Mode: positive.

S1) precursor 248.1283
> 153.071|56 = C12H9+ (C2H9NO3 lost)
> 154.077|44
> 155.086|41 = C12H11+ (C2H7NO3 lost)
> 170.072|156 = C12H10O+•
> 185.096|1000 = C13H13O+ (CH5NO2 lost)
> 231.102|749 = C14H15O3+ (NH3 lost)
> 248.129|76 = C14H18NO3+ precursor
Assignment: Ion formula C14H18NO3+; adduct and structure open. Class: Naphthalenes. Observed at 27 s.

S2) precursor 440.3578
> 89.060|53 = C4H9O2+
> 100.113|167
> 119.087|41
> 133.064|49 = C9H9O+
> 133.085|95 = C6H13O3+
> 177.110|46
> 229.217|37 = C14H29O2+
> 273.146|102
> 283.175|246 = C12H27O7+ (C10H23N lost)
> 289.141|65
> 323.187|42
> 423.221|38
> 423.329|585 = C22H47O7+ (NH3 lost)
> 440.357|1000 = C22H50NO7+ precursor
Assignment: Ion formula C22H50NO7+; adduct and structure open. Observed at 69 s.

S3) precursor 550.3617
> 98.985|129 = H4O4P+
> 155.045|145
> 211.109|249 = C8H20O4P+
> 267.171|1000 = C12H28O4P+
> 284.200|56
> 533.252|108
> 533.335|383 = C24H55O8P2+ (NH3 lost)
Assignment: Ion formula C24H58NO8P2+; adduct and structure open. This ion alone may not settle the call. Observed at 69 s.

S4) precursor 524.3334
> 100.112|90 = C6H14N+
> 184.073|1000 = C5H15NO4P+
> 185.074|270
> 186.079|224
> 327.203|172
> 471.367|58
> 483.166|75
> 489.404|42
> 506.356|59
> 506.378|124
Assignment: Ion C25H51NO8P+, likely [M+H]+ of C25H50NO8P; structure open. Class: Glycerophospholipids. Observed at 95 s.

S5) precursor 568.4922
> 279.232|65 = C18H31O2+
> 373.310|55
> 387.307|53
> 399.367|63
> 433.369|50
> 458.158|96
> 487.449|56 = C33H59O2+ (CH7NO3 lost)
> 497.423|79 = C30H57O5+ (C4H9N lost)
> 497.447|53
> 515.444|400 = C34H59O3+ (2 H2O + NH3 lost)
> 533.398|52
> 533.457|1000 = C34H61O4+ (H2O + NH3 lost)
> 551.468|497 = C34H63O5+ (NH3 lost)
> 568.494|276 = C34H66NO5+ precursor
Assignment: Ion C34H66NO5+, likely [M+NH4]+ of C34H62O5; structure open. Observed at 179 s.

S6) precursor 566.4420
> 88.113|329
> 321.238|42
> 369.351|1000 = C27H45+ (C6H15NO6 lost)
> 419.352|132 = C27H47O3+ (C6H13NO3 lost)
> 461.353|96
> 479.373|612 = C29H51O5+ (C4H9NO lost)
> 566.437|585 = C33H60NO6+ precursor
Assignment: Ion formula C33H60NO6+; adduct and structure open. Class: Steroids and steroid derivatives. Observed at 247 s.

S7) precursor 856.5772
> 184.074|234
> 185.078|62
> 186.079|17
> 651.529|34
> 673.514|204
> 673.536|45
> 757.599|18
> 761.506|31 = C42H75NaO8P+ (C6H9N lost)
> 797.514|247 = C45H75NaO8P+ (C3H9N lost)
> 798.602|130
> 811.596|79
> 834.593|35
> 853.849|13
> 856.573|1000
Assignment: Ion formula C48H84NNaO8P+; adduct and structure open. Class: Glycerophospholipids. Observed at 407 s.

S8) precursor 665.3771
> 159.080|59
> 215.143|113
> 271.207|70
> 279.112|48
> 297.126|54
> 335.172|45
> 361.099|79
> 485.272|41
> 511.201|106 = C27H24FN8O2+ (C11H22 lost)
> 567.263|634 = C31H32FN8O2+ (C7H14 lost)
> 605.311|265 = C35H38FN8O+ (C3H8O lost)
> 623.324|1000 = C35H40FN8O2+ (C3H6 lost)
> 665.368|580 = C38H46FN8O2+ precursor
Assignment: C38H46FN8O2+ fits the precursor and fragments; [M+H]+ of C38H45FN8O2. Structure not assigned. Observed at 434 s.

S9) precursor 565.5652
> 281.296|70 = C18H37N2+
> 282.278|194 = C18H36NO+
> 299.307|64 = C18H39N2O+
> 309.329|99 = C20H41N2+
> 310.312|195 = C20H40NO+
> 310.335|10
> 327.336|93 = C20H43N2O+
> 565.565|1000 = C36H73N2O2+ precursor
Assignment: Ion formula C36H73N2O2+; adduct and structure open. Class: Fatty Acyls. Observed at 460 s.

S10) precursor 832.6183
> 184.073|38 = C5H15NO4P+
> 363.365|16 = C25H47O+
> 385.274|229
> 448.353|124 = C24H51NO4P+
> 508.290|19
> 691.600|77
> 773.524|9
> 774.604|10
> 774.625|12
> 814.607|10 = C49H85NO6P+ (H2O lost)
> 814.702|17
> 815.679|14
> 832.618|1000 = C49H87NO7P+ precursor
Assignment: Ion formula C49H87NO7P+; adduct and structure open. Class: Glycerophospholipids. Observed at 491 s.

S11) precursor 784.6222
> 184.073|928 = C5H15NO4P+
> 337.274|1000 = C21H37O3+
> 363.358|71
> 448.354|713 = C24H51NO4P+
> 601.518|47 = C39H69O4+ (C6H18NO3P lost)
> 643.603|356 = C43H79O3+ (C2H8NO4P lost)
> 685.644|107
> 725.514|62
> 766.614|87 = C45H85NO6P+ (H2O lost)
> 767.536|78
Assignment: Ion formula C45H87NO7P+; adduct and structure open. Class: Glycerophospholipids. Observed at 501 s.

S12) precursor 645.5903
> 57.073|43
> 71.087|40
> 85.103|44
> 98.985|175 = H4O4P+
> 99.118|33 = C7H15+
> 113.133|36 = C8H17+
> 127.148|26 = C9H19+
> 183.212|154 = C13H27+
> 281.188|253 = C13H30O4P+
> 460.285|81
> 463.393|316 = C26H56O4P+ (C13H26 lost)
> 645.595|1000 = C39H82O4P+ precursor
Assignment: Ion C39H82O4P+, likely [M+H]+ of C39H81O4P; structure open. Class: Organic phosphoric acids and derivatives. Observed at 552 s.
Chance of each structure for C39H81O4P [M+H]+: tritridecyl phosphate, CCCCCCCCCCCCCOP(=O)(OCCCCCCCCCCCCC)OCCCCCCCCCCCCC: 0.13; tris(11-methyldodecyl) phosphate, CC(C)CCCCCCCCCCOP(=O)(OCCCCCCCCCCC(C)C)OCCCCCCCCCCC(C)C: 0.11; tris(10,10-dimethylundecyl) phosphate, CC(C)(C)CCCCCCCCCOP(=O)(OCCCCCCCCCC(C)(C)C)OCCCCCCCCCC(C)(C)C: 0.11; tris(2,3,3-trimethyldecan-2-yl) phosphate, CCCCCCCC(C)(C)C(C)(C)OP(=O)(OC(C)(C)C(C)(C)CCCCCCC)OC(C)(C)C(C)(C)CCCCCCC: 0.04; something else: 0.61

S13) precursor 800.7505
> 264.268|208 = C18H34N+
> 502.498|152 = C34H64NO+
> 782.736|1000 = C52H96NO3+ (H2O lost)
> 800.744|405 = C52H98NO4+ precursor
Assignment: Ion C52H98NO4+, likely [M+H]+ of C52H97NO4; structure open. Observed at 562 s.
Chance of each structure for C52H97NO4 [M+H]+: CCCCCC=CCC=CCCCCCCCC(=O)OCC(NC(=O)CCCCCCCCCCCCCCC)C(O)C=CCCCCCCCCCCCCC (in silico): 0.18; something else: 0.82

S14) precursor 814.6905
> 184.073|38 = C9H12O4+•
> 197.081|21 = C10H13O4+
> 517.423|96 = C33H57O4+
> 519.440|137 = C33H59O4+
> 521.455|28 = C33H61O4+
> 543.440|29 = C35H59O4+
> 545.454|15 = C35H61O4+
> 569.456|19 = C37H61O4+
> 571.472|18 = C37H63O4+
> 573.487|31 = C37H65O4+
> 597.485|83 = C39H65O4+
> 599.503|56 = C39H67O4+
> 797.657|110
> 814.687|1000 = C51H92NO6+ precursor
Assignment: Ion formula C51H92NO6+; adduct and structure open. Class: Glycerolipids. Observed at 567 s.

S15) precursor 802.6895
> 184.073|68 = C9H12O4+•
> 505.423|60 = C32H57O4+
> 507.440|59 = C32H59O4+
> 520.506|46 = C34H66NO2+
> 521.456|21 = C33H61O4+
> 522.523|121 = C34H68NO2+
> 540.536|49 = C34H70NO3+
> 545.455|40 = C35H61O4+
> 559.470|22 = C36H63O4+
> 573.487|20 = C37H65O4+
> 601.519|53 = C39H69O4+
> 784.753|72
> 785.665|32 = C50H89O6+ (NH3 lost)
> 802.689|1000 = C50H92NO6+ precursor
Assignment: Level 4: C50H92NO6+. Observed at 571 s.

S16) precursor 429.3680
> 88.113|40 = C5H14N+
> 102.128|32 = C6H16N+
> 137.096|11 = C9H13O+
> 149.096|15 = C10H13O+
> 163.112|36 = C11H15O+
> 165.091|192 = C10H13O2+
> 177.091|17 = C11H13O2+
> 191.108|29 = C12H15O2+
> 205.123|30 = C13H17O2+
> 219.138|17 = C14H19O2+
> 383.332|40
> 401.351|13
> 411.361|16 = C24H47N2O3+ (H2O lost)
> 429.373|1000 = C24H49N2O4+ precursor
Assignment: C24H49N2O4+ fits the precursor and fragments; [M+H]+ of C24H48N2O4. Structure not assigned. Observed at 715 s.

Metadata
Species: Homo sapiens
Clinical group: healthy control
Treatment: peak exercise
Material: plasma
Method: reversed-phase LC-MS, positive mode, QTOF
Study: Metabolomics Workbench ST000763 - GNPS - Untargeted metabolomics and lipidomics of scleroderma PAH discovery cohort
